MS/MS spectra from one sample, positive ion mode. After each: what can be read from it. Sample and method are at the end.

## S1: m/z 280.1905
++++ above 50% of base peak at m/z 224.128 [C12H18NO3+ (loss of C4H8)], 280.190 [C16H26NO3+ (precursor)].
++ 4-15% at m/z 150.091 [C9H12NO+], 152.107 [C9H14NO+], 195.089 [C10H13NO3+•].
+ below 4% at m/z 109.101 [C8H13+].
Identity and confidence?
Likely formula C16H25NO3 ([M+H]+, ion C16H26NO3+). It comes off at 379 s.

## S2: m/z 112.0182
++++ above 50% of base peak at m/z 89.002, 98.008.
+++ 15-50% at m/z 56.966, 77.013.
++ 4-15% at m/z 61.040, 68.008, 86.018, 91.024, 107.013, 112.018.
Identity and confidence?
Unassigned. It comes off at 436 s.

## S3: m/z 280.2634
++++ above 50% of base peak at m/z 67.055 [C5H7+], 69.071 [C5H9+], 81.070 [C6H9+], 95.086 [C7H11+], 245.226 [C18H29+ (loss of H2O + NH3)], 263.236 [C18H31O+ (loss of NH3)], 280.263 [C18H34NO+ (precursor)].
+++ 15-50% at m/z 55.055 [C4H7+], 57.071 [C4H9+], 83.086 [C6H11+], 97.102 [C7H13+], 109.101 [C8H13+], 121.101 [C9H13+], 133.101 [C10H13+].
++ 4-15% at m/z 93.070 [C7H9+], 105.070 [C8H9+], 119.085 [C9H11+], 150.027.
What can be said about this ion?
The ion is C18H34NO+. Likely class: Fatty Acyls. It comes off at 444 s.

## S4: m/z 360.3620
++++ above 50% of base peak at m/z 91.055 [C7H7+], 360.362 [C25H46N+ (precursor)].
+++ 15-50% at m/z 58.066 [C3H8N+], 268.300 [C18H38N+ (loss of C7H8)].
What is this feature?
The ion is C25H46N+. Likely class: Benzene and substituted derivatives. It comes off at 459 s.

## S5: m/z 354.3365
++++ above 50% of base peak at m/z 55.055 [C4H7+], 57.071 [C4H9+], 67.055 [C5H7+], 69.070 [C5H9+], 71.086 [C5H11+], 81.070 [C6H9+], 83.086 [C6H11+], 95.086 [C7H11+], 97.102 [C7H13+].
+++ 15-50% at m/z 109.101 [C8H13+], 119.086 [C9H11+], 319.300 [C22H39O+ (loss of H2O + NH3)], 354.335 [C22H44NO2+ (precursor)].
++ 4-15% at m/z 93.070 [C7H9+], 111.117 [C8H15+], 121.101 [C9H13+], 123.117 [C9H15+], 336.326 [C22H42NO+ (loss of H2O)].
Annotation?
The ion is C22H44NO2+. It comes off at 481 s.

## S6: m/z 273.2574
++++ above 50% of base peak at m/z 107.085 [C8H11+], 109.102 [C8H13+], 273.257 [C20H33+ (precursor)].
+++ 15-50% at m/z 69.071 [C5H9+], 81.070 [C6H9+], 93.070 [C7H9+], 95.085 [C7H11+], 121.101 [C9H13+], 123.117 [C9H15+], 135.117 [C10H15+], 149.132 [C11H17+], 163.148 [C12H19+].
++ 4-15% at m/z 97.065, 105.070 [C8H9+], 111.117 [C8H15+], 119.085 [C9H11+], 177.163, 203.179 [C15H23+ (loss of C5H10)].
Identity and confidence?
The ion is C20H33+. It comes off at 483 s.

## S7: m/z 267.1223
++++ above 50% of base peak at m/z 107.049 [C7H7O+].
+++ 15-50% at m/z 267.122 [C14H19O5+ (precursor)].
++ 4-15% at m/z 71.050 [C4H7O+], 83.050 [C5H7O+], 197.081 [C10H13O4+ (loss of C4H6O)].
Identity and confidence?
The ion is C14H19O5+. It comes off at 484 s.

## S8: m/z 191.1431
++++ above 50% of base peak at m/z 173.132 [C13H17+ (loss of H2O)], 191.143 [C13H19O+ (precursor)].
+++ 15-50% at m/z 79.055 [C6H7+], 81.070 [C6H9+], 91.055 [C7H7+], 93.070 [C7H9+ (loss of C6H10O)], 95.086 [C7H11+ (loss of C6H8O)], 107.086 [C8H11+ (loss of C5H8O)], 121.101 [C9H13+ (loss of C4H6O)], 131.085 [C10H11+ (loss of C3H8O)], 135.116 [C10H15+ (loss of C3H4O)], 147.117 [C11H15+ (loss of C2H4O)].
++ 4-15% at m/z 67.055 [C5H7+], 97.065 [C6H9O+ (loss of C7H10)], 105.070 [C8H9+ (loss of C5H10O)], 119.086 [C9H11+ (loss of C4H8O)], 145.101 [C11H13+ (loss of C2H6O)], 163.148 [C12H19+ (loss of CO)].
Which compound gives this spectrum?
The ion is C13H19O+. It comes off at 496 s.

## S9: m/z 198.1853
++++ above 50% of base peak at m/z 91.055 [C7H7+].
+++ 15-50% at m/z 83.086 [C6H11+], 97.102 [C7H13+], 163.148 [C12H19+ (loss of H2O + NH3)], 198.185 [C12H24NO+ (precursor)].
++ 4-15% at m/z 55.055 [C4H7+], 57.071 [C4H9+], 69.070 [C5H9+], 70.067, 81.070 [C6H9+], 86.060 [C4H8NO+], 93.070 [C7H9+], 95.086 [C7H11+], 97.065 [C6H9O+], 100.076 [C5H10NO+ (loss of C7H14)], 107.086 [C8H11+ (loss of C4H13NO)], 181.158 [C12H21O+ (loss of NH3)].
Annotation?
The ion is C12H24NO+. It comes off at 497 s.

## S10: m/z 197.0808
++++ above 50% of base peak at m/z 197.081 [C10H13O4+ (precursor)].
+++ 15-50% at m/z 71.050 [C4H7O+], 127.039 [C6H7O3+ (loss of C4H6O)].
++ 4-15% at m/z 57.942, 67.055 [C5H7+], 81.034 [C5H5O+], 97.065 [C6H9O+], 105.069 [C8H9+ (loss of C2H4O4)], 109.029 [C6H5O2+ (loss of C4H8O2)].
Which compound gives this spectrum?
The ion is C10H13O4+. It comes off at 514 s.

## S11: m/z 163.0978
++++ above 50% of base peak at m/z 83.061 [C4H7N2+ (loss of C4H4N2)], 107.061 [C6H7N2+ (loss of C2H4N2)], 148.087.
+++ 15-50% at m/z 59.061 [C2H7N2+], 66.035 [C4H4N+ (loss of C4H7N3)], 124.087 [C6H10N3+ (loss of C2HN)].
What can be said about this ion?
The ion is C8H11N4+. It comes off at 517 s.

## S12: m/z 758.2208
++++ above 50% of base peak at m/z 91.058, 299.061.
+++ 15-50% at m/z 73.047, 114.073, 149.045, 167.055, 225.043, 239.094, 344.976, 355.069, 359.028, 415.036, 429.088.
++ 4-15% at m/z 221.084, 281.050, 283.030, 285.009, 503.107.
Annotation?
No annotation. It comes off at 617 s.

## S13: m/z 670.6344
++++ above 50% of base peak at m/z 60.045 [C2H6NO+], 282.279 [C18H36NO+], 652.623 [C41H82NO4+ (loss of H2O)].
+++ 15-50% at m/z 86.060 [C4H8NO+], 264.268 [C18H34N+], 300.290 [C18H38NO2+].
++ 4-15% at m/z 55.055 [C4H7+], 56.050 [C3H6N+], 57.071 [C4H9+], 67.055 [C5H7+], 69.071 [C5H9+], 81.070 [C6H9+], 82.066 [C5H8N+], 83.086 [C6H11+], 95.086 [C7H11+], 241.071, 252.268 [C17H34N+], 634.611 [C41H80NO3+ (loss of 2 H2O)].
What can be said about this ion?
Likely formula C41H83NO5 ([M+H]+, ion C41H84NO5+). Likely class: Sphingolipids. It comes off at 642 s.

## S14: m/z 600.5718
++++ above 50% of base peak at m/z 121.065 [C8H9O+].
+++ 15-50% at m/z 138.091 [C8H12NO+], 600.570 [C40H74NO2+ (precursor)].
++ 4-15% at m/z 91.055 [C7H7+], 93.070 [C7H9+], 103.055 [C8H7+].
Annotation?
The ion is C40H74NO2+. Likely class: Phenols. It comes off at 701 s.

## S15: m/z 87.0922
++++ above 50% of base peak at m/z 70.066 [C4H8N+ (loss of NH3)], 87.092 [C4H11N2+ (precursor)].
++ 4-15% at m/z 59.061 [C2H7N2+ (loss of C2H4)], 60.045.
Identity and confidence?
The ion is C4H11N2+. It comes off at 723 s.

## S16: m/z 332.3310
++++ above 50% of base peak at m/z 91.055 [C7H7+], 332.331 [C23H42N+ (precursor)].
+++ 15-50% at m/z 58.066 [C3H8N+], 240.269 [C16H34N+ (loss of C7H8)].
Identity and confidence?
The ion is C23H42N+. Likely class: Benzene and substituted derivatives. It comes off at 725 s.

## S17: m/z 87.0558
++++ above 50% of base peak at m/z 59.061 [C2H7N2+ (loss of CO)], 70.066, 87.056 [C3H7N2O+ (precursor)].
+++ 15-50% at m/z 60.045 [C2H6NO+ (loss of HCN)].
++ 4-15% at m/z 52.942, 70.041.
What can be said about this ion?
Likely formula C3H6N2O ([M+H]+, ion C3H7N2O+). Likely class: Carboxylic acids and derivatives. It comes off at 725 s.
Ranked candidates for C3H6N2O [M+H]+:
  N-methanimidoyl-N-methylformamide, CN(C=N)C=O: 36%
  3-aminoazetidin-2-one, NC1CNC1=O: 7%
  N-(methyliminomethyl)formamide, CN=CNC=O: 5%
  something else: 52%

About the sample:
Mass spectrometer: Q Exactive Plus
Sample metadata: method: C18 reverse phase, positive mode, Q Exactive Plus; setting: city: Hummelstown; material: backyard soil; extract: methanol/dichloromethane/ethyl acetate/acetonitrile 1:1:1:1; state: PA
Study: Universtiy of Oklahoma USA soils 2019
MassIVE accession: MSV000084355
